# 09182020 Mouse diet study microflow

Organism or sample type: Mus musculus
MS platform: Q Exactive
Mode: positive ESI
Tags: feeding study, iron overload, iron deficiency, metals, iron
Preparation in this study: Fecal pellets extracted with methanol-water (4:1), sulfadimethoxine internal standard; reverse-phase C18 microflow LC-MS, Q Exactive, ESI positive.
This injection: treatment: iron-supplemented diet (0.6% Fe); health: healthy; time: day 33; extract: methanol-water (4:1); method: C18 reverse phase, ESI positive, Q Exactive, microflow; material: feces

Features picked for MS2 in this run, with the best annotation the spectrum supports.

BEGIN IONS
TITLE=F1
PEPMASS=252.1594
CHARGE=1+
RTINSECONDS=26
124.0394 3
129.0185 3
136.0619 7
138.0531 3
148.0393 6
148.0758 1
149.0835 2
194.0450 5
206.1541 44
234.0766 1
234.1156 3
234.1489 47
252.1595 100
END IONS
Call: Ion C14H22NO3+, likely [M+H]+ of C14H21NO3; structure open. (p = 0.90).
Chance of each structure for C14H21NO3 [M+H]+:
- CC(C)CC(NCCc1ccc(O)cc1)C(=O)O (0.10)
- 8-(5-hydroxy-6-methyl-2-pyridinyl)octanoic acid, Cc1nc(CCCCCCCC(=O)O)ccc1O (0.06)
- 2-[(2-hydroxy-2-phenylethyl)amino]-4-methylpentanoic acid, CC(C)CC(NCC(O)c1ccccc1)C(=O)O (0.05)
- not listed (0.79)

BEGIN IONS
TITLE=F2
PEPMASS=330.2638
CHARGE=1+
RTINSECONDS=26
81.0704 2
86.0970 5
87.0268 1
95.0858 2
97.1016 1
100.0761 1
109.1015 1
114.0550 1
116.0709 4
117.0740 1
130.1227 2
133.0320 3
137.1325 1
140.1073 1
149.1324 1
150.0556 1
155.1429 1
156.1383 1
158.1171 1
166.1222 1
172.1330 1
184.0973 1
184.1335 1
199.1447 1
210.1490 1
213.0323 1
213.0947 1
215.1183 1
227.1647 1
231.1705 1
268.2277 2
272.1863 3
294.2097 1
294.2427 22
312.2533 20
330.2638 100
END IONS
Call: Fragment formulas: 312.2533 C18H34NO3+, 294.2427 C18H32NO2+, 272.1863 C14H26NO4+, 268.2277 C16H30NO2+, 116.0709 C5H10NO2+, 86.0970 C5H12N+. Ion C18H36NO4+, likely [M+H]+ of C18H35NO4; structure open. (p = 0.81)

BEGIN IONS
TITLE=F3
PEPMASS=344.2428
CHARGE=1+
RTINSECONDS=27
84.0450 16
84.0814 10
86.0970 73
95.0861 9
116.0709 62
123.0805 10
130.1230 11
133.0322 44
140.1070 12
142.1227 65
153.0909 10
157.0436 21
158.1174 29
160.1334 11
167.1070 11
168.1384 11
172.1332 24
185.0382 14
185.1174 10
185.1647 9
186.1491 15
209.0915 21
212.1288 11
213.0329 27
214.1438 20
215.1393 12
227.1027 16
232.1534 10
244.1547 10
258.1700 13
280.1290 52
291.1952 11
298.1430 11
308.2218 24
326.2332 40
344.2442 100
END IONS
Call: Fragment formulas: 326.2332 C18H32NO4+, 172.1332 C9H18NO2+, 158.1174 C8H16NO2+, 142.1227 C8H16NO+, 116.0709 C5H10NO2+, 86.0970 C5H12N+. The ion is C18H34NO5+. (p = 0.97)

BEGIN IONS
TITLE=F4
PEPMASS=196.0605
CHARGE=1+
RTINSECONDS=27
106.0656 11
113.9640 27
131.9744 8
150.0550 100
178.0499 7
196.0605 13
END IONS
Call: The ion is C9H10NO4+. (p = 0.96)

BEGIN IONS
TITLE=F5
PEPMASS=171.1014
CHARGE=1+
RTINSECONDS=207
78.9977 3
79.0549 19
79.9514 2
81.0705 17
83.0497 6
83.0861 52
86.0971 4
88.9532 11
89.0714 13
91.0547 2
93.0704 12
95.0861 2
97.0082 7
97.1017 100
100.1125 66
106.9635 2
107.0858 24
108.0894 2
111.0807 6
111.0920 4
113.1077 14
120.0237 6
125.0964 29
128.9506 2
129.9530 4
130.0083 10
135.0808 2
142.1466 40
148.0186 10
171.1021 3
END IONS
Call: The ion is C9H15O3+. (p = 1.00).
Chance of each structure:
- Azelaic acid, O=C(O)CCCCCCCC(=O)O as [M+H-H2O]+ (0.21)
- oxecane-2,10-dione, O=C1CCCCCCCC(=O)O1 as [M+H]+ (0.06)
- not listed (0.73)

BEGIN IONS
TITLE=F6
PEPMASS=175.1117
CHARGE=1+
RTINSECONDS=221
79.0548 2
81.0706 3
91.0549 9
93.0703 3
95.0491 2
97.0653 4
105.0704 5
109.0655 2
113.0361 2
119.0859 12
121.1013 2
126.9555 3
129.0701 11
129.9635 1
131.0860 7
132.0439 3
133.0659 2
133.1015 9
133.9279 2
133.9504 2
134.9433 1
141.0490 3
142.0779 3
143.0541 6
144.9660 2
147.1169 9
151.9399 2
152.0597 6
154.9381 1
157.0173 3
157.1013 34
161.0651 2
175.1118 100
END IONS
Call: Assigned ions: 157.1013 C12H13+, 131.0860 C10H11+, 129.0701 C10H9+, 119.0859 C9H11+, 105.0704 C8H9+, 91.0549 C7H7+. The ion is C12H15O+. May be an in-source fragment. (p = 1.00)

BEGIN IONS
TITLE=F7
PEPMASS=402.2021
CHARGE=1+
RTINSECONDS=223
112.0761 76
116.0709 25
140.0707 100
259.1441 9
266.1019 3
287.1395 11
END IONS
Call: Ion C21H28N3O5+, likely [M+H]+ of C21H27N3O5; structure open. Class: Polypeptides. (p = 1.00).
Chance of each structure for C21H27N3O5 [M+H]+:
- CC(=O)N1CCCC1C(=O)NC(Cc1ccccc1)C(=O)N1CCCC1C(=O)O (in silico) (0.20)
- not listed (0.80)

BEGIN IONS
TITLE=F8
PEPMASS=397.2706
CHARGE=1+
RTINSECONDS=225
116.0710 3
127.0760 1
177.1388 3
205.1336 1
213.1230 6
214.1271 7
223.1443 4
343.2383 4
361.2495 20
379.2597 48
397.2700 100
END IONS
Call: Peaks explained: 379.2597 C21H35N2O4+, 361.2495 C21H33N2O3+. The ion is C21H37N2O5+. (p = 0.93)

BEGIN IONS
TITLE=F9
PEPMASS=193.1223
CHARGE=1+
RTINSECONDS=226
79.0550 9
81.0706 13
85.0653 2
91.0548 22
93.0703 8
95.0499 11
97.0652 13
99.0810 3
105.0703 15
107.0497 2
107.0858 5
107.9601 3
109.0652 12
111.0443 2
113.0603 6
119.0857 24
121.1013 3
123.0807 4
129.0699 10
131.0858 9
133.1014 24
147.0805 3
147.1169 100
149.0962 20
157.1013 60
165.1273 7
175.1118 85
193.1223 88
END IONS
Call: The ion is C12H17O2+. (p = 1.00)

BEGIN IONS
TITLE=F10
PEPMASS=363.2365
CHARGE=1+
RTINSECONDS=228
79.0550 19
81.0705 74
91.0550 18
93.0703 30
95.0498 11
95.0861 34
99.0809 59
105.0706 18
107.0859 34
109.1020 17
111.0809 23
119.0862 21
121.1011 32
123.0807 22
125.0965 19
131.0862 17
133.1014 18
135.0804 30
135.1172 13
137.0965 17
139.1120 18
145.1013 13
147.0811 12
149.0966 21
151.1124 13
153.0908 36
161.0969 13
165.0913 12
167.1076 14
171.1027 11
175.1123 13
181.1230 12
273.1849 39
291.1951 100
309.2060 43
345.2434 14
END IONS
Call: Assigned ions: 309.2060 C18H29O4+, 291.1951 C18H27O3+, 273.1849 C18H25O2+, 153.0908 C9H13O2+, 99.0809 C6H11O+, 81.0705 C6H9+. Ion C18H35O7+, likely [M+H]+ of C18H34O7; structure open. (p = 0.97)

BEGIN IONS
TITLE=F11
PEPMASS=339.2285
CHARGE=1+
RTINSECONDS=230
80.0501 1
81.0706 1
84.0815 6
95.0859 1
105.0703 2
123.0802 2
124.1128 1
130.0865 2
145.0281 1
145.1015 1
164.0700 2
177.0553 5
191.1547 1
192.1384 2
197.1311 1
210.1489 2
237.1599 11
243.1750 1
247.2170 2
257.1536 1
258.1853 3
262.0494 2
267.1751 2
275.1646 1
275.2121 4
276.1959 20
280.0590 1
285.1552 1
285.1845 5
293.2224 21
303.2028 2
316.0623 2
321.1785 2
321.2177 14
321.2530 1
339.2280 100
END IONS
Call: Main product ions: 321.2177 C18H29N2O3+, 293.2224 C17H29N2O2+, 276.1959 C17H26NO2+, 237.1599 C13H21N2O2+. The ion is C18H31N2O4+. (p = 0.97)

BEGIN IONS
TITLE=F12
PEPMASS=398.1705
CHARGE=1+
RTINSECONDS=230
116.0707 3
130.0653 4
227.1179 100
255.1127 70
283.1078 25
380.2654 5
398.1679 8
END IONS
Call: Fragment formulas: 283.1078 C16H15N2O3+, 255.1127 C15H15N2O2+, 227.1179 C14H15N2O+. Ion C21H24N3O5+, likely [M+H]+ of C21H23N3O5; structure open. Class: Carboxylic acids and derivatives. (p = 0.95)

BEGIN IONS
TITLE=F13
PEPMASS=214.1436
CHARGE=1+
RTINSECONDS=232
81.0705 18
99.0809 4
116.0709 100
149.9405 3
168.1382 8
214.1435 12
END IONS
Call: Assigned ions: 168.1382 C10H18NO+, 116.0709 C5H10NO2+, 99.0809 C6H11O+, 81.0705 C6H9+. The ion is C11H20NO3+. Class: Carboxylic acids and derivatives. (p = 1.00)

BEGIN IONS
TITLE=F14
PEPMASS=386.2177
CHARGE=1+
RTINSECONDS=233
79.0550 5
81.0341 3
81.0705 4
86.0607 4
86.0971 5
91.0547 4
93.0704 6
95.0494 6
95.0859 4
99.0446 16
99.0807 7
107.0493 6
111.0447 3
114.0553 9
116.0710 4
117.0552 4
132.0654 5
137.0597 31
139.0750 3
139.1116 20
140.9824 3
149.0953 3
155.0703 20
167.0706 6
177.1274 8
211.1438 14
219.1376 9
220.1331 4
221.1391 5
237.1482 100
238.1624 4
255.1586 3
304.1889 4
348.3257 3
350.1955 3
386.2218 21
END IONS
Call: The ion is C19H32NO7+. (p = 0.97)

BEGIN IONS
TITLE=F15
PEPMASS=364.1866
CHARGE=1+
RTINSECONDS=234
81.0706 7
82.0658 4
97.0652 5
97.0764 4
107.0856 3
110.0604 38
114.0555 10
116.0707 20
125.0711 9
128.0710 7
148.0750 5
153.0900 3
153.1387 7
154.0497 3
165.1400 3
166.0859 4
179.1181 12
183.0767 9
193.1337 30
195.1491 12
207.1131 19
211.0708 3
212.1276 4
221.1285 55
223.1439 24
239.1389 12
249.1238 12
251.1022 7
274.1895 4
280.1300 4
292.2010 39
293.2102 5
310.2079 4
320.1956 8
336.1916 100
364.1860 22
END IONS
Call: The ion is C18H26N3O5+. (p = 0.92)

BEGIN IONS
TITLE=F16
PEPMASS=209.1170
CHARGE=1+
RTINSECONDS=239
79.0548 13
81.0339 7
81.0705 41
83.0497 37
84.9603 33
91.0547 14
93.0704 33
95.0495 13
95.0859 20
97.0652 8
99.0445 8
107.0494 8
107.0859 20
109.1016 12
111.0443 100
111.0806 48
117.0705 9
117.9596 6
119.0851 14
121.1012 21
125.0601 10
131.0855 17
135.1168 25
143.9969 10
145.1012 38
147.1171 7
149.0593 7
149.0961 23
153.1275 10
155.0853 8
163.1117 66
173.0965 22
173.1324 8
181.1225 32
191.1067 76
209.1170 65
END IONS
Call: Fragments: 191.1067 C12H15O2+, 163.1117 C11H15O+, 145.1012 C11H13+, 111.0806 C7H11O+, 111.0443 C6H7O2+, 81.0705 C6H9+. The ion is C12H17O3+. (p = 1.00)

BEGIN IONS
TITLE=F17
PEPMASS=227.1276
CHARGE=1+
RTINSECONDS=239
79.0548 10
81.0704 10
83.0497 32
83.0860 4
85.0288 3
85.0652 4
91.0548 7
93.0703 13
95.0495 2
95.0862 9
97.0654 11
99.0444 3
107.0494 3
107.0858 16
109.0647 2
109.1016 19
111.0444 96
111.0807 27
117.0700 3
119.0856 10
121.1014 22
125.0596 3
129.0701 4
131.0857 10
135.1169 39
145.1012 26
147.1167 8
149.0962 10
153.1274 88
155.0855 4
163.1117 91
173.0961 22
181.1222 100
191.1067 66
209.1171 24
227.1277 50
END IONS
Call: Fragment formulas: 181.1222 C11H17O2+, 111.0444 C6H7O2+. Level 3: related to the [M+H]+ ion of 4-Oxododecanedioic acid, O=C(O)CCCCCCCC(=O)CCC(=O)O, with -H2O (-18.0106 Da). That gives C12H19O4+. The link is tentative.

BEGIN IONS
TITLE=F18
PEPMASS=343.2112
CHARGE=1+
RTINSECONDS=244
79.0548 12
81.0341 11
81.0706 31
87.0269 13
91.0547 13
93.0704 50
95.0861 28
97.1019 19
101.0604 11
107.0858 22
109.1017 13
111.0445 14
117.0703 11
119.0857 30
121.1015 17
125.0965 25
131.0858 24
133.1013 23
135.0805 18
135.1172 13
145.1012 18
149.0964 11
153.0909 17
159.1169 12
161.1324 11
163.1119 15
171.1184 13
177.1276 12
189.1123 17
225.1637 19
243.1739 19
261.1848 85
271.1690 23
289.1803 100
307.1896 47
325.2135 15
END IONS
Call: Ion C18H31O6+, likely [M+H]+ of C18H30O6; structure open. (p = 0.94)
